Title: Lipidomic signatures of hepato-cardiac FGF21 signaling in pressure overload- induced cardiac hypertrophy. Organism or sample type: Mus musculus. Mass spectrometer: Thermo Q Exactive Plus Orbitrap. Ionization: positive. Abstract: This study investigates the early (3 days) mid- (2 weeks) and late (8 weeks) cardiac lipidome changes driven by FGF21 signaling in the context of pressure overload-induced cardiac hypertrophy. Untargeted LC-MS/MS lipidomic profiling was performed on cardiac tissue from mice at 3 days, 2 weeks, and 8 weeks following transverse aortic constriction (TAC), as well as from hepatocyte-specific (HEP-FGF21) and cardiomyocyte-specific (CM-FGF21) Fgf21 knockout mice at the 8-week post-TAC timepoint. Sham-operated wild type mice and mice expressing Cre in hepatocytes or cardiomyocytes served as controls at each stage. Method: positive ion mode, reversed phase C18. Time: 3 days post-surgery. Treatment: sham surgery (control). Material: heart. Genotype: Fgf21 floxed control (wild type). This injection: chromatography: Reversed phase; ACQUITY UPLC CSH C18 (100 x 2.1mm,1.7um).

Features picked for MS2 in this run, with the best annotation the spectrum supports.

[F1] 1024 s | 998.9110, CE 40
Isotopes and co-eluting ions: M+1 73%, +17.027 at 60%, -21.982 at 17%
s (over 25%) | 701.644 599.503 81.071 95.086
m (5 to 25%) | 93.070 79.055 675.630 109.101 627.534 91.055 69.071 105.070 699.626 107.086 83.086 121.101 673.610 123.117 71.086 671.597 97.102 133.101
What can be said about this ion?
triacylglycerol; TG 61:4; C64H116O6; [M+NH4]+.
Fragment ions: 69.071: C5H9+ | 71.086: C5H11+ | 79.055: C6H7+ | 81.071: C6H9+ | 83.086: C6H11+ | 91.055: C7H7+ | 93.070: C7H9+ | 95.086: C7H11+ | 97.102: C7H13+ | 105.070: C8H9+ | 107.086: C8H11+ | 109.101: C8H13+ | 121.101: C9H13+ | 123.117: C9H15+ | 133.101: C10H13+ | 599.503: C39H67O4+ | 627.534: C41H71O4+ | 671.597: C44H79O4+ | 675.630: C44H83O4+ | 701.644: C46H85O4+

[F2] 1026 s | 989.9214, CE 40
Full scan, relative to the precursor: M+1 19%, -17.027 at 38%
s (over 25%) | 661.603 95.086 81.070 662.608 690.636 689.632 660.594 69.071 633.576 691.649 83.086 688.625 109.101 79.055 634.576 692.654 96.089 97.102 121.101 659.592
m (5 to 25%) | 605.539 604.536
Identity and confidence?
Composition C62H121N2O6+; not identified further. This ion alone may not settle the call. (p = 0.93).
Fragment ions: 69.071: C5H9+ | 79.055: C6H7+ | 81.070: C6H9+ | 83.086: C6H11+ | 95.086: C7H11+ | 97.102: C7H13+ | 109.101: C8H13+ | 121.101: C9H13+ | 605.539: C38H71NO4+• | 633.576: C36H77N2O6+ | 634.576: C40H76NO4+ | 659.592: C38H79N2O6+ | 660.594: C42H78NO4+ | 661.603: C42H79NO4+• | 662.608: C42H80NO4+ | 688.625: C44H82NO4+ | 689.632: C44H83NO4+• | 692.654: C44H86NO4+

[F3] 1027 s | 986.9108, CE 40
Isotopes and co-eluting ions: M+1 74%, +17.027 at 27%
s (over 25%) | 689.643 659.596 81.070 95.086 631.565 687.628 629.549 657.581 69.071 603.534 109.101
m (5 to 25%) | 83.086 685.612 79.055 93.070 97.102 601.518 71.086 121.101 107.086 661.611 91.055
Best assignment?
Lipid: TG 60:3 (C63H116O6, [M+NH4]+).
Fragment ions: 69.071: C5H9+ | 71.086: C5H11+ | 79.055: C6H7+ | 81.070: C6H9+ | 83.086: C6H11+ | 91.055: C7H7+ | 93.070: C7H9+ | 95.086: C7H11+ | 97.102: C7H13+ | 107.086: C8H11+ | 109.101: C8H13+ | 121.101: C9H13+ | 601.518: C39H69O4+ | 603.534: C39H71O4+ | 629.549: C41H73O4+ | 631.565: C41H75O4+ | 657.581: C43H77O4+ | 659.596: C43H79O4+ | 685.612: C45H81O4+ | 687.628: C45H83O4+ | 689.643: C45H85O4+

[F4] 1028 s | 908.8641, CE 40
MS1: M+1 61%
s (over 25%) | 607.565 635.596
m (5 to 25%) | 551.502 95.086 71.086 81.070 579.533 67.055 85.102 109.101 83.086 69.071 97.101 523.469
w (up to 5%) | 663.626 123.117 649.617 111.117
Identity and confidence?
Level 3: TG 54:0 | C57H110O6 | [M+NH4]+.
Fragment ions: 67.055: C5H7+ | 69.071: C5H9+ | 71.086: C5H11+ | 81.070: C6H9+ | 83.086: C6H11+ | 85.102: C6H13+ | 95.086: C7H11+ | 97.101: C7H13+ | 109.101: C8H13+ | 123.117: C9H15+ | 579.533: C37H71O4+ | 607.565: C39H75O4+ | 635.596: C41H79O4+

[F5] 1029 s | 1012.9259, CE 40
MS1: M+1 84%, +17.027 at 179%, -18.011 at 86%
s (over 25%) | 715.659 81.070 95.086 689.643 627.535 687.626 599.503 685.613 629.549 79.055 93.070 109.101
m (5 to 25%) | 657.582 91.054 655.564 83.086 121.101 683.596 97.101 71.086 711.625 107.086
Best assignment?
Lipid: TG 62:4 (C65H118O6, [M+NH4]+).
Fragment ions: 71.086: C5H11+ | 79.055: C6H7+ | 81.070: C6H9+ | 83.086: C6H11+ | 91.054: C7H7+ | 93.070: C7H9+ | 95.086: C7H11+ | 97.101: C7H13+ | 107.086: C8H11+ | 109.101: C8H13+ | 121.101: C9H13+ | 599.503: C39H67O4+ | 627.535: C41H71O4+ | 629.549: C41H73O4+ | 657.582: C43H77O4+ | 683.596: C45H79O4+ | 685.613: C45H81O4+ | 687.626: C45H83O4+ | 689.643: C45H85O4+ | 715.659: C47H87O4+

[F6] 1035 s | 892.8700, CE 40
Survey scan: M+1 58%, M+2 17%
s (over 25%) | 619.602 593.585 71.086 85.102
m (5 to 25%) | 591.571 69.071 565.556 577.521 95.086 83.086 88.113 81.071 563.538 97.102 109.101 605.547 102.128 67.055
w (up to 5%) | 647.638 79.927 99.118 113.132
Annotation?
Composition C57H114NO5+; not identified further. Likely class: Glycerolipids. (p = 0.99).
Fragment ions: 67.055: C5H7+ | 69.071: C5H9+ | 71.086: C5H11+ | 81.071: C6H9+ | 83.086: C6H11+ | 85.102: C6H13+ | 95.086: C7H11+ | 97.102: C7H13+ | 99.118: C7H15+ | 109.101: C8H13+ | 113.132: C8H17+ | 565.556: C37H73O3+ | 591.571: C39H75O3+ | 593.585: C39H77O3+ | 619.602: C41H79O3+ | 647.638: C43H83O3+

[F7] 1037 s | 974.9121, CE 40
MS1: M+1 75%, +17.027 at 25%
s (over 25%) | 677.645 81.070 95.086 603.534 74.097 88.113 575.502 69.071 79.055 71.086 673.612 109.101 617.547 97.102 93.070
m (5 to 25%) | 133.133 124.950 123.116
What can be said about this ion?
Composition C62H120NO6+; not identified further. Likely class: Glycerolipids. (p = 0.98).
Fragment ions: 69.071: C5H9+ | 71.086: C5H11+ | 79.055: C6H7+ | 81.070: C6H9+ | 93.070: C7H9+ | 95.086: C7H11+ | 97.102: C7H13+ | 109.101: C8H13+ | 575.502: C37H67O4+ | 603.534: C39H71O4+ | 673.612: C44H81O4+ | 677.645: C44H85O4+

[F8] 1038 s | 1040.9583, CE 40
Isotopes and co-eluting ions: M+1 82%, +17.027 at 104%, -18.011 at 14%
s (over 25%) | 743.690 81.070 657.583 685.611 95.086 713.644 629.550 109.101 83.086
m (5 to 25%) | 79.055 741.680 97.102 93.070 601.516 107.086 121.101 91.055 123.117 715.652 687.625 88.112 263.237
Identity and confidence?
Composition C67H126NO6+; not identified further. Likely class: Glycerolipids. (p = 0.95).
Fragment ions: 79.055: C6H7+ | 81.070: C6H9+ | 83.086: C6H11+ | 91.055: C7H7+ | 93.070: C7H9+ | 95.086: C7H11+ | 97.102: C7H13+ | 107.086: C8H11+ | 109.101: C8H13+ | 121.101: C9H13+ | 123.117: C9H15+ | 263.237: C18H31O+ | 629.550: C41H73O4+ | 657.583: C43H77O4+ | 685.611: C45H81O4+ | 713.644: C47H85O4+ | 741.680: C49H89O4+ | 743.690: C49H91O4+

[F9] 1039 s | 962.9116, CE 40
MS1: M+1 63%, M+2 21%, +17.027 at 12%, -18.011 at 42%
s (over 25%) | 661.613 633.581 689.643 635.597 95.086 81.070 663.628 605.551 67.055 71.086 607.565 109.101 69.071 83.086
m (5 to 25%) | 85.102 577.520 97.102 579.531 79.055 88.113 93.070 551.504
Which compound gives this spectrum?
[M+NH4]+ of TG 58:1, C61H116O6 (rule-based lipid annotation). Sum composition; the individual chains are not resolved.
Fragment ions: 67.055: C5H7+ | 69.071: C5H9+ | 71.086: C5H11+ | 79.055: C6H7+ | 81.070: C6H9+ | 83.086: C6H11+ | 85.102: C6H13+ | 88.113: C5H14N+ | 93.070: C7H9+ | 95.086: C7H11+ | 97.102: C7H13+ | 109.101: C8H13+ | 551.504: C35H67O4+ | 577.520: C37H69O4+ | 605.551: C39H73O4+ | 607.565: C39H75O4+ | 633.581: C41H77O4+ | 635.597: C41H79O4+ | 661.613: C43H81O4+ | 663.628: C43H83O4+ | 689.643: C45H85O4+

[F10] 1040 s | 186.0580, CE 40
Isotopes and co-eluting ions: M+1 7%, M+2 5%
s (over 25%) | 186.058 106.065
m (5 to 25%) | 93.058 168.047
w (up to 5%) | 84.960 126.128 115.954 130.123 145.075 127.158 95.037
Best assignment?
Best ion formula, uncertain: C8H12NO2S+. (p = 0.62).
Fragment ions: 93.058: C6H7N+• | 106.065: C7H8N+ loss of CH4O2S | 168.047: C8H10NOS+ loss of H2O | 186.058: precursor

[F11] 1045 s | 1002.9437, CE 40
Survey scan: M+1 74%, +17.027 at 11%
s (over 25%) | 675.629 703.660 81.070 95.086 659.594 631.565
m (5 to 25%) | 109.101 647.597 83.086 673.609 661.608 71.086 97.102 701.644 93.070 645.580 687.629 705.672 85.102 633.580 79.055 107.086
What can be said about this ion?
triacylglycerol; TG 61:2; C64H120O6; [M+NH4]+.
Fragment ions: 71.086: C5H11+ | 79.055: C6H7+ | 81.070: C6H9+ | 83.086: C6H11+ | 85.102: C6H13+ | 93.070: C7H9+ | 95.086: C7H11+ | 97.102: C7H13+ | 107.086: C8H11+ | 109.101: C8H13+ | 631.565: C41H75O4+ | 633.580: C41H77O4+ | 645.580: C42H77O4+ | 647.597: C42H79O4+ | 675.629: C44H83O4+ | 687.629: C45H83O4+ | 701.644: C46H85O4+ | 703.660: C46H87O4+

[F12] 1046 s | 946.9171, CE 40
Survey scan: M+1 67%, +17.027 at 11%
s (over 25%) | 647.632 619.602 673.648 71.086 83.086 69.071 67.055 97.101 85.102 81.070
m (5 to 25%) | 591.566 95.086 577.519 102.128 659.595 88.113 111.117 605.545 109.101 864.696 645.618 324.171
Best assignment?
Best ion formula, uncertain: C61H120NO5+.
Fragment ions: 67.055: C5H7+ | 69.071: C5H9+ | 71.086: C5H11+ | 81.070: C6H9+ | 83.086: C6H11+ | 85.102: C6H13+ | 95.086: C7H11+ | 97.101: C7H13+ | 109.101: C8H13+ | 111.117: C8H15+ | 577.519: C37H69O4+ | 619.602: C41H79O3+ | 645.618: C43H81O3+ | 647.632: C43H83O3+ | 673.648: C45H85O3+
